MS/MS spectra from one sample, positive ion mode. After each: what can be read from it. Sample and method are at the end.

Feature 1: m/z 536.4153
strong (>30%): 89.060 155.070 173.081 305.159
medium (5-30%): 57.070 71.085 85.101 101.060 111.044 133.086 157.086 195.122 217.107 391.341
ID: C28H58NO8+; most likely C28H54O8 as [M+NH4]+. No structure assigned. Likely class: Fatty Acyls. Confidence 0.99. Eluted at 8.3 min.
Peak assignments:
391.341: C22H47O5+ (C6H11NO3 lost)
217.107: C10H17O5+
195.122: C8H19O5+
173.081: C8H13O4+
157.086: C8H13O3+
155.070: C8H11O3+
111.044: C6H7O2+
101.060: C5H9O2+
85.101: C6H13+
71.085: C5H11+
57.070: C4H9+
Ranked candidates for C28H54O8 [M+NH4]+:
CCCCCCCCCCCCCCOCCOCCOCCOCCOC(=O)CCCCC(=O)O (in silico): 0.18
none of these: 0.82

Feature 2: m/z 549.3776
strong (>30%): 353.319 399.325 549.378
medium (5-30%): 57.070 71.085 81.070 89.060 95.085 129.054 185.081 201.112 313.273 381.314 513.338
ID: Composition C32H53O7+; not identified further. Likely class: Steroids and steroid derivatives. Confidence 0.90. Eluted at 8.4 min.
Peak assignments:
549.378: precursor
399.325: C27H43O2+ (C5H10O5 lost)
381.314: C27H41O+ (C5H12O6 lost)
353.319: C26H41+ (C6H12O7 lost)
313.273: C19H37O3+
201.112: C10H17O4+
185.081: C9H13O4+
129.054: C6H9O3+
95.085: C7H11+
81.070: C6H9+
71.085: C5H11+
57.070: C4H9+

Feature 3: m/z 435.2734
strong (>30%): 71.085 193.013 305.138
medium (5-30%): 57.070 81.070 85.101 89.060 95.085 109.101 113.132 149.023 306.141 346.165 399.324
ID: C25H39O6+; most likely C25H38O6 as [M+H]+. No structure assigned. Likely class: Benzene and substituted derivatives. Confidence 0.94. Eluted at 8.6 min.
Peak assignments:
305.138: C17H21O5+ (C8H18O lost)
193.013: C9H5O5+
149.023: C8H5O3+
113.132: C8H17+
109.101: C8H13+
95.085: C7H11+
85.101: C6H13+
81.070: C6H9+
71.085: C5H11+
57.070: C4H9+

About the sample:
Source given for the study: built environment
Acquired on: Q Exactive
Sample metadata: method: C18 positive ESI Q Exactive Plus; surface location: stair_handrail; extract: 50% ethanol; material: metal surface swab; setting: research building
Study: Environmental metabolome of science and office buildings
Tags: built environment
